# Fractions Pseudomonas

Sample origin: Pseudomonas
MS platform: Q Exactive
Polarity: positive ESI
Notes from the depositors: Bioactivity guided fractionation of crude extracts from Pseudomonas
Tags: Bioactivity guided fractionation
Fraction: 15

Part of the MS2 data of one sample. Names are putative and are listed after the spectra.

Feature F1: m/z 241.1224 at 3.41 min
LOW (0-8%): m/z 165.070 [C13H9+ (loss of C3H8O2)],141.069 [C11H9+],155.085 [C12H11+ (loss of C4H6O2)],153.070
MID (8-33%): m/z 241.122 [C16H17O2+ precursor],179.086 [C14H11+ (loss of C2H6O2)],223.112 [C16H15O+ (loss of H2O)],205.101 [C16H13+ (loss of 2 H2O)],195.116 [C15H15+ (loss of CH2O2)],167.085 [C13H11+ (loss of C3H6O2)],166.077,195.080 [C14H11O+ (loss of C2H6O)]
HIGH (33-100%): m/z 181.101 [C14H13+ (loss of C2H4O2)]
Feature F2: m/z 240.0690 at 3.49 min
LOW (0-8%): m/z 192.048
MID (8-33%): m/z 208.042 [C10H10NO2S+ (loss of CH4O)],240.069 [C11H14NO3S+ precursor],120.044 [C7H6NO+],222.058 [C11H12NO2S+ (loss of H2O)],178.032 [C9H8NOS+ (loss of C2H6O2)],103.021 [C4H7OS+]
HIGH (33-100%): m/z 190.032 [C10H8NOS+ (loss of CH6O2)]
Feature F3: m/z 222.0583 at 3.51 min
LOW (0-8%): m/z 119.049 [C8H7O+],178.122,91.054,163.039
MID (8-33%): m/z 222.058 [C11H12NO2S+ precursor]
HIGH (33-100%): m/z 190.032 [C10H8NOS+ (loss of CH4O)]
Feature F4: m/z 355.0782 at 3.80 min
LOW (0-8%): m/z 116.070 [C5H10NO2+],102.037 [C4H8NS+],222.004 [C10H8NOS2+],240.014 [C10H10NO2S2+],187.086 [C11H11N2O+],87.044 [C4H7O2+],188.094,175.087 [C10H11N2O+],120.044 [C7H6NO+],135.011,291.079
MID (8-33%): m/z 219.059 [C11H11N2OS+],160.042 [C6H10NO2S+],337.067 [C15H17N2O3S2+ (loss of H2O)],205.043 [C10H9N2OS+],221.074 [C11H13N2OS+],191.040 [C10H9NOS+•],178.032 [C9H8NOS+],100.021 [C4H6NS+],355.077 [C15H19N2O4S2+ precursor]
HIGH (33-100%): m/z 190.032 [C10H8NOS+],220.066 [C11H12N2OS+•]
Feature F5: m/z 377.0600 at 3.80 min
LOW (0-8%): m/z 303.080 [C15H15N2O3S+ (loss of H3NaOS)],160.042 [C6H10NO2S+],219.058 [C11H11N2OS+],200.014 [C9H7NNaOS+],156.993 [C4H6NaO3S+],325.060,337.068 [C15H17N2O3S2+ (loss of HNaO)],313.060,178.032 [C9H8NOS+],140.998 [C4H6NaO2S+],127.020 [C4H8NaOS+],359.665,196.087
MID (8-33%): m/z 315.077 [C14H16N2NaO3S+ (loss of CH2OS)],241.040 [C11H10N2NaOS+],327.077 [C15H16N2NaO3S+ (loss of H2OS)],109.026 [C4H6NaO2+],243.057 [C11H12N2NaOS+],243.985 [C10H7NNaOS2+]
HIGH (33-100%): m/z 377.060 [C15H18N2NaO4S2+ precursor],242.048 [C10H12NO4S+],359.049 [C15H16N2NaO3S2+ (loss of H2O)]
Feature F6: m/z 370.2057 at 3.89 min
LOW (0-8%): m/z 88.021 [C3H6NS+],370.205 [C19H32NO4S+ precursor],269.048,197.063 [C10H13O2S+],182.039
MID (8-33%): m/z 88.039 [C3H6NO2+]
HIGH (33-100%): m/z 134.027 [C4H8NO2S+],267.141 [C15H23O2S+],183.047 [C9H11O2S+]
Feature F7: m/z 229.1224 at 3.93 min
LOW (0-8%): m/z 145.064 [C10H9O+ (loss of C5H8O)],171.080 [C12H11O+ (loss of C3H6O)],141.070 [C11H9+ (loss of C4H8O2)],169.065 [C12H9O+ (loss of C3H8O)],169.101 [C13H13+ (loss of C2H4O2)],183.081 [C13H11O+ (loss of C2H6O)],143.085 [C11H11+ (loss of C4H6O2)],167.085 [C13H11+ (loss of C2H6O2)],131.085 [C10H11+ (loss of C5H6O2)],159.080 [C11H11O+ (loss of C4H6O)],117.079
MID (8-33%): m/z 186.104 [C13H14O+•],157.065 [C11H9O+ (loss of C4H8O)],196.088 [C14H12O+•],155.085 [C12H11+ (loss of C3H6O2)],212.065,183.117 [C14H15+ (loss of CH2O2)],182.073 [C13H10O+•]
HIGH (33-100%): m/z 229.123 [C15H17O2+ precursor],193.101 [C15H13+ (loss of 2 H2O)],187.112 [C13H15O+ (loss of C2H2O)],211.112 [C15H15O+ (loss of H2O)]
Feature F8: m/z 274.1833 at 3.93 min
LOW (0-8%): m/z 121.101 [C9H13+],93.070 [C7H9+],123.080 [C8H11O+],83.086 [C6H11+],91.054 [C7H7+],97.101 [C7H13+],109.101,197.153,107.085,79.054,137.097,97.065
MID (8-33%): m/z 119.085 [C9H11+],135.117 [C10H15+],257.157 [C14H25O2S+ (loss of NH3)],133.101 [C10H13+],105.070 [C8H9+]
HIGH (33-100%): m/z 137.132 [C10H17+],161.132 [C12H17+],95.085 [C7H11+],81.070 [C6H9+],179.143 [C12H19O+ (loss of C2H9NOS)]
Feature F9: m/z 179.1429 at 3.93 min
LOW (0-8%): m/z 105.070 [C8H9+ (loss of C4H10O)],121.102 [C9H13+ (loss of C3H6O)],93.070 [C7H9+ (loss of C5H10O)],83.049 [C5H7O+ (loss of C7H12)],107.085 [C8H11+ (loss of C4H8O)],79.054 [C6H7+],120.052,137.133 [C10H17+ (loss of C2H2O)]
MID (8-33%): m/z 119.086 [C9H11+ (loss of C3H8O)],135.117 [C10H15+ (loss of C2H4O)],81.070 [C6H9+ (loss of C6H10O)],91.054 [C7H7+ (loss of C5H12O)],133.101 [C10H13+ (loss of C2H6O)]
HIGH (33-100%): m/z 179.143 [C12H19O+ precursor],161.132 [C12H17+ (loss of H2O)],95.086 [C7H11+ (loss of C5H8O)]
Feature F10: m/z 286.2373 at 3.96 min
LOW (0-8%): m/z 109.101 [C8H13+],81.070 [C6H9+],97.101,83.085
MID (8-33%): m/z 95.085 [C7H11+],100.076 [C5H10NO+]
HIGH (33-100%): m/z 226.216 [C14H28NO+ (loss of C2H4O2)],286.237 [C16H32NO3+ precursor]
Feature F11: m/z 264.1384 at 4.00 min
LOW (0-8%): m/z 195.117 [C15H15+ (loss of C3H3NO)],193.101 [C15H13+ (loss of C3H5NO)],178.078 [C14H10+•],222.127 [C16H16N+ (loss of C2H2O)]
MID (8-33%): m/z 246.128 [C18H16N+ (loss of H2O)],179.086 [C14H11+ (loss of C4H7NO)],236.144 [C17H18N+ (loss of CO)],208.113 [C15H14N+ (loss of C3H4O)],141.070 [C11H9+],247.111 [C18H15O+ (loss of NH3)],229.101 [C18H13+ (loss of H2O + NH3)],191.085 [C15H11+ (loss of C3H7NO)],221.097 [C16H13O+ (loss of C2H5N)],167.086 [C13H11+ (loss of C5H7NO)],165.070 [C13H9+ (loss of C5H9NO)],203.085 [C16H11+ (loss of C2H7NO)]
HIGH (33-100%): m/z 264.138 [C18H18NO+ precursor],129.070 [C10H9+],205.102 [C16H13+ (loss of C2H5NO)],223.112 [C16H15O+ (loss of C2H3N)],219.118 [C17H15+ (loss of CH3NO)],220.112 [C16H14N+ (loss of C2H4O)]
Feature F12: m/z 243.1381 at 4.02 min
LOW (0-8%): m/z 185.096 [C13H13O+ (loss of C3H6O)],128.062,168.094,201.091 [C13H13O2+ (loss of C3H6)],81.070 [C6H9+],157.101 [C12H13+ (loss of C4H6O2)],178.078
MID (8-33%): m/z 181.101 [C14H13+ (loss of C2H6O2)],243.138 [C16H19O2+ precursor],197.132 [C15H17+ (loss of CH2O2)],129.070 [C10H9+],179.086 [C14H11+ (loss of C2H8O2)],165.070 [C13H9+ (loss of C3H10O2)],197.096 [C14H13O+ (loss of C2H6O)],183.081 [C13H11O+ (loss of C3H8O)]
HIGH (33-100%): m/z 225.127 [C16H17O+ (loss of H2O)],183.117 [C14H15+ (loss of C2H4O2)],207.117 [C16H15+ (loss of 2 H2O)],155.085 [C12H11+ (loss of C4H8O2)],141.070 [C11H9+],143.085 [C11H11+],169.101 [C13H13+ (loss of C3H6O2)]

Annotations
F1 (241.1224): The ion is C16H17O2+.
F2 (240.0690): C11H14NO3S+; most likely C11H13NO3S as [M+H]+. No structure assigned. Confidence 0.97.
Possible structures for C11H13NO3S [M+H]+ (probability): COC(O)C1CSC(c2ccccc2O)=N1 (in silico): 9%; COCC1(O)CSC(c2ccccc2O)=N1 (in silico): 4%; COC1(CO)CSC(c2ccccc2O)=N1 (in silico): 3%; COC1SC(c2ccccc2O)=NC1CO (in silico): 3%; not listed: 81%
F3 (222.0583): C11H12NO2S+; most likely C11H11NO2S as [M+H]+. No structure assigned.
Possible structures for C11H11NO2S [M+H]+ (probability): 2-[4-(methoxymethyl)-1,3-thiazol-2-yl]phenol, COCc1csc(-c2ccccc2O)n1: 7%; 4-[4-(methoxymethyl)-1,3-thiazol-2-yl]phenol, COCc1csc(-c2ccc(O)cc2)n1: 6%; not listed: 87%
F4 (355.0782): C15H19N2O4S2+; most likely C15H18N2O4S2 as [M+H]+. No structure assigned.
F5 (377.0600): C15H18N2NaO4S2+; most likely C15H18N2O4S2 as [M+Na]+. No structure assigned. Another ion of the same compound would help confirm this.
F6 (370.2057): C19H32NO4S+; most likely C19H31NO4S as [M+H]+. No structure assigned. Confidence 0.95.
F7 (229.1224): The ion is C15H17O2+. Confidence 1.00.
F8 (274.1833): The ion is C14H28NO2S+. Confidence 0.96.
F9 (179.1429): The ion is C12H19O+. Possibly an in-source product of F8.
F10 (286.2373): C16H32NO3+; most likely C16H31NO3 as [M+H]+. No structure assigned.
Possible structures for C16H31NO3 [M+H]+ (probability): 14-acetamidotetradecanoic acid, CC(=O)NCCCCCCCCCCCCCC(=O)O: 12%; not listed: 88%
F11 (264.1384): The ion is C18H18NO+. Confidence 0.97.
F12 (243.1381): The ion is C16H19O2+.
Possible structures (probability): 6-[2-[(E)-3-hydroxybut-1-enyl]phenyl]hex-5-enoic acid, CC(O)C=Cc1ccccc1C=CCCCC(=O)O as [M+H-H2O]+: 38%; O=C1CCC2(O1)C1CCC2Cc2ccccc2C1 as [M+H]+: 4%; O=C(O)CCC1(O)C2CCC1Cc1ccccc1C2 as [M+H-H2O]+: 3%; not listed: 55%
